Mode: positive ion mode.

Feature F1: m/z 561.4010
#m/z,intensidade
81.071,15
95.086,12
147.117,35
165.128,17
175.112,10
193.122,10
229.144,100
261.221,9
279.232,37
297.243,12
Ion C30H57O9+, likely [M+H]+ of C30H56O9; structure open. RT 493 s.

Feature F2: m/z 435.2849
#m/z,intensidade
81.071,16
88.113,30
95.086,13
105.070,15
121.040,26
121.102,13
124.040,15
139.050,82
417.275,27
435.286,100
Tentative composition C24H39N2O5+. RT 446 s.

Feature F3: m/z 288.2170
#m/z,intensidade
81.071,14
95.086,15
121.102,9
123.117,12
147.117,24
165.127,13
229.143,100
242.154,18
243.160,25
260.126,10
Ion formula C15H30NO4+; adduct and structure open. RT 440 s.

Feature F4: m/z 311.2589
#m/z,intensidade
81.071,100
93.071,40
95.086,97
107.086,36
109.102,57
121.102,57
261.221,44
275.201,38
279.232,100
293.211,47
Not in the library, but it fragments like FA 18:1 offset by +27.9949 = +CO. So [M+H]+ of C19H34O3. The scaffold is a hypothesis. RT 474 s.

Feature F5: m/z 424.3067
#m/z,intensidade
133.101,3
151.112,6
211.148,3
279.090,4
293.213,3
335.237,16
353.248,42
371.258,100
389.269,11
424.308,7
Ion formula C24H42NO5+; adduct and structure open. Class: Steroids and steroid derivatives. RT 437 s.

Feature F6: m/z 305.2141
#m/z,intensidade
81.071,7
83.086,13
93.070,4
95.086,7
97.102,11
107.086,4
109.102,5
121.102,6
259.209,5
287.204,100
Ion C16H33O3S+, likely [M+H]+ of C16H32O3S; structure open. RT 482 s.

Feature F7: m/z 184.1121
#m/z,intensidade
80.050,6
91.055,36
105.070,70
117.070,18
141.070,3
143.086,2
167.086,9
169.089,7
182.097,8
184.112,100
Ion formula C13H14N+; adduct and structure open. RT 518 s.

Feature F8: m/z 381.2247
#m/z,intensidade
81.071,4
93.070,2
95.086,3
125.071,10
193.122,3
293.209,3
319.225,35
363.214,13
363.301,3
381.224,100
Ion C19H34NaO6+, likely [M+Na]+ of C19H34O6; structure open. RT 507 s.

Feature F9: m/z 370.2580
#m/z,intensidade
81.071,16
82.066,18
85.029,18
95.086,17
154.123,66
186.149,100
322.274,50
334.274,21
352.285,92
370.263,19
Ion C20H36NO5+, likely [M+H]+ of C20H35NO5; structure open. RT 513 s.
Structure candidates for C20H35NO5 [M+H]+, most likely first: COC(=O)CC1(CNC(=O)CCCCCCCCC(=O)O)CCCCC1 (in silico), p=12%; other, p=88%

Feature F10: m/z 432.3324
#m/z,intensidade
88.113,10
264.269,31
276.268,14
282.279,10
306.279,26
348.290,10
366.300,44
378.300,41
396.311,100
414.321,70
Ion C23H46NO6+, likely [M+H]+ of C23H45NO6; structure open. RT 508 s.

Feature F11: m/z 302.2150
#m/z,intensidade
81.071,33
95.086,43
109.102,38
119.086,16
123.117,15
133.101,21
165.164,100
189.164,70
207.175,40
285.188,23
Tentative composition C16H32NO2S+. RT 462 s.

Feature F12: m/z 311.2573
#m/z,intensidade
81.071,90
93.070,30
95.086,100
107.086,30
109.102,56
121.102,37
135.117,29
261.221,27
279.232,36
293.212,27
Level 3: related to FA 18:3 methyl ester, with +H2O (+18.0106 Da). That gives C19H35O3+. Probably water added: a hydrated form, or a less dehydrated ion of the same compound; the site is not known. Treat the relationship as a lead only. RT 447 s.

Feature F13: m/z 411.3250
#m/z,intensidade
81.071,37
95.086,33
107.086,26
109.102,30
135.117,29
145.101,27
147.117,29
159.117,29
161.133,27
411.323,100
Level 3: related to the [M+H-H2O]+ ion of 24-oxocholesterol (LMST01010133), CC(C)C(=O)CCC(C)C1CCC2C3CC=C4CC(O)CCC4(C)C3CCC12C, with +CO (+27.9949 Da). Ion formula C28H43O2+. The link is tentative. RT 485 s.

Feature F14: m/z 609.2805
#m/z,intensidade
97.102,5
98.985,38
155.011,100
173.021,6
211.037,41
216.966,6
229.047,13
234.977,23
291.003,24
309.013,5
No confident match or formula. RT 525 s.

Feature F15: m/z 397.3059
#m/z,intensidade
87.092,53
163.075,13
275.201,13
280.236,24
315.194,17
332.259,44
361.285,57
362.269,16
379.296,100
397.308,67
Tentative composition C22H41N2O4+. RT 419 s.

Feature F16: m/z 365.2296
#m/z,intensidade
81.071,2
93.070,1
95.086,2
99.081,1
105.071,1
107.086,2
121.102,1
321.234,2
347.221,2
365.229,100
Ion formula C19H34NaO5+; adduct and structure open. This ion alone may not settle the call. RT 473 s.

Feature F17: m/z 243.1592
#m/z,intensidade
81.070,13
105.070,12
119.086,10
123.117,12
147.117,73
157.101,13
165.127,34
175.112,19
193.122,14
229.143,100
Ion formula C13H23O4+; adduct and structure open. RT 441 s.

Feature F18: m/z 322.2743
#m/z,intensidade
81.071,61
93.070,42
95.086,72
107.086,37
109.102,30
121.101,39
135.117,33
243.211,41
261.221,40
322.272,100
Unassigned. RT 495 s.

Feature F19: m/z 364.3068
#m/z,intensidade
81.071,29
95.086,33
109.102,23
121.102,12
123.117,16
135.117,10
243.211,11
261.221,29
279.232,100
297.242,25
Ion C19H42NO5+, likely [M+NH4]+ of C19H38O5; structure open. Class: Fatty Acyls. RT 447 s.

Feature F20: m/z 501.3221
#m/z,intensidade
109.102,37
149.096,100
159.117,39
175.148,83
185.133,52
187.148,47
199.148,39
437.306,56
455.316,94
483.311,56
Ion formula C30H45O6+; adduct and structure open. RT 480 s.

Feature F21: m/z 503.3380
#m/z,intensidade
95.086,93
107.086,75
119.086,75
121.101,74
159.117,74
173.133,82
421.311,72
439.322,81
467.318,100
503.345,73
Level 3: C30H46O6 | [M+H]+ | ilexgeninA or isomer | CC1CCC2(C(=O)O)CCC3(C)C(=CCC4C5(C)CCC(O)C(C)(C(=O)O)C5CCC43C)C2C1(C)O. Compound class: Prenol lipids. RT 453 s.

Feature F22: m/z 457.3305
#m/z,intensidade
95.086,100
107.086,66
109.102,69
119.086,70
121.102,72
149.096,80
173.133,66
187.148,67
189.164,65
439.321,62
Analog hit: Asiatic Acid | CC1CCC2(C(=O)O)CCC3(C)C(=CCC4C5(C)CC(O)C(O)C(C)(CO)C5CCC43C)C2C1C | [M+H-H2O]+ | delta -14.0157 | -CH2. Ion formula C29H45O4+. The scaffold is a hypothesis. RT 445 s.

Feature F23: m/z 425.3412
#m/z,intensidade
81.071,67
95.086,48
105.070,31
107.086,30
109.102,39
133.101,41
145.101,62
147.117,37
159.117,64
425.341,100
Ion formula C29H45O2+; adduct and structure open. RT 486 s.

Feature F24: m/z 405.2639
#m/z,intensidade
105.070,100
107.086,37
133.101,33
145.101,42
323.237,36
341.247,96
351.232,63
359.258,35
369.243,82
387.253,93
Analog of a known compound (CC(CCC(=O)O)C1CCC2C3C(=O)C(O)C4CC(O)CCC4(C)C3CCC12C); mass difference -2.0157, -H2. Ion C24H37O5+, neutral C24H36O5. The formula is firmer than the structure. RT 427 s.

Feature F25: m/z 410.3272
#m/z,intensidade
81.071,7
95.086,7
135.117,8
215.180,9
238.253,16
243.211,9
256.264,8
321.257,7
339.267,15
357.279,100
[M+NH4]+ of C24H40O4. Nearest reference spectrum Deoxycholic acid, CC(CCC(=O)O)C1CCC2C3CCC4CC(O)CCC4(C)C3CC(O)C12C; the fit is partial, so an isomer is as likely. The isomer ChenoDeoxyCholic acid (CC(CCC(=O)O)C1CCC2C3C(O)CC4CC(O)CCC4(C)C3CCC12C) fits about as well. Belongs to Steroids and steroid derivatives. RT 520 s.

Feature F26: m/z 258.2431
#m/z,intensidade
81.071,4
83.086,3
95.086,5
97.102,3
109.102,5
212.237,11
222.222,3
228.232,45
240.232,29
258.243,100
Ion C15H32NO2+, likely [M+H]+ of C15H31NO2; structure open. RT 459 s.

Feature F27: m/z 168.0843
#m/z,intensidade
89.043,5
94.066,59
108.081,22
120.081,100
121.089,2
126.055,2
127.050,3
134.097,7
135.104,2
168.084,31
Tentative composition C9H14NS+. RT 434 s.
Structure candidates, most likely first: 3-(3-methylsulfanylpropyl)pyridine, CSCCCc1cccnc1 as [M+H]+, p=14%; [1-(3-methylsulfanylpropyl)pyrrol-2-yl]methanol, CSCCCn1cccc1CO as [M+H-H2O]+, p=6%; other, p=80%

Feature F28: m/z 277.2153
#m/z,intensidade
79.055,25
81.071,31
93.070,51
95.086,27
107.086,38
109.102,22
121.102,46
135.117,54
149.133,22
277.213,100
Not annotated. RT 420 s.

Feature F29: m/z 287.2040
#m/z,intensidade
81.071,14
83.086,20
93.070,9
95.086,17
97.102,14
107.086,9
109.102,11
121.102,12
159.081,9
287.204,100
Ion formula C16H31O2S+; adduct and structure open. This ion alone may not settle the call. RT 483 s.

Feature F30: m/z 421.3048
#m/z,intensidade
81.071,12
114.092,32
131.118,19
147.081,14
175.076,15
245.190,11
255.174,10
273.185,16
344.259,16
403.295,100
Ion C24H41N2O4+, likely [M+H]+ of C24H40N2O4; structure open. RT 468 s.

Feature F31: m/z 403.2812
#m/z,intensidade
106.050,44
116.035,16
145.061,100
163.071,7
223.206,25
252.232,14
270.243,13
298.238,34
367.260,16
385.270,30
Ion C20H39N2O6+, likely [M+H]+ of C20H38N2O6; structure open. Class: Carboxylic acids and derivatives. RT 515 s.
Structure candidates for C20H38N2O6 [M+H]+, most likely first: CC(C)CCCCCCCCCC(O)CC(=O)NCC(=O)NC(CO)C(=O)O (in silico), p=12%; CCCCCCCCCCCCC(O)CC(=O)NCC(=O)NC(CO)C(=O)O (in silico), p=6%; other, p=82%

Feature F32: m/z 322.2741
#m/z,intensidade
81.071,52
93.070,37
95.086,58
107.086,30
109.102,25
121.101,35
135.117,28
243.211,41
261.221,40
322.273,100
Ion formula C20H36NO2+; adduct and structure open. RT 509 s.

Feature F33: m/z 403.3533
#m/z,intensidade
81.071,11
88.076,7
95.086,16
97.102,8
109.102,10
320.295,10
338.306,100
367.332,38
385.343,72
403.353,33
Ion C22H47N2O4+, likely [M+H]+ of C22H46N2O4; structure open. RT 458 s.

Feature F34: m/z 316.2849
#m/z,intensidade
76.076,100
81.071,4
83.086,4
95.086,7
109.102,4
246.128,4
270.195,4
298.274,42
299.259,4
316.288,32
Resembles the [M+H]+ spectrum of Lauric isopropanolamide (CCCCCCCCCCCC(=O)NCC(C)O, m/z 258.2428); the precursor differs by +C3H6O. That gives C18H37NO3 ([M+H]+). The scaffold is a hypothesis. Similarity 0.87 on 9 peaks. RT 454 s.

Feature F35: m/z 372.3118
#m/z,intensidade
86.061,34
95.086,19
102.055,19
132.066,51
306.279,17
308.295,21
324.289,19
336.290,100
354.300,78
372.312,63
Ion formula C21H42NO4+; adduct and structure open. RT 526 s.

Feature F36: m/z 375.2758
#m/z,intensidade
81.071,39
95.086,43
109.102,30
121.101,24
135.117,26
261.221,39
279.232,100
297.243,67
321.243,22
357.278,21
Ion C20H39O6+, likely [M+H]+ of C20H38O6; structure open. Class: Fatty Acyls. RT 466 s.

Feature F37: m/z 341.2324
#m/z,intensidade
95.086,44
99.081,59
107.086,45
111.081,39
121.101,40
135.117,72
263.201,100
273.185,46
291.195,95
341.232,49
Tentative composition C19H33O5+. RT 508 s.

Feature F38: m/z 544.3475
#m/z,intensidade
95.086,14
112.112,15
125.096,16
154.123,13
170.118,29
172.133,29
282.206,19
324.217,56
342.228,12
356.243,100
Ion C28H50NO9+, likely [M+H]+ of C28H49NO9; structure open. RT 521 s.

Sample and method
Organism or sample type: Mus musculus
Instrument: Q Exactive
Preparation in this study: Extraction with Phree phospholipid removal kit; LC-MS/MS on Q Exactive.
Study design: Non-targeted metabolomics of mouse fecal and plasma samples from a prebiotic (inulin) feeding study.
Material: feces
Treatment: inulin prebiotic
Extract: Phree phospholipid removal kit
Study: Plasma and Fecal Samples
Accession: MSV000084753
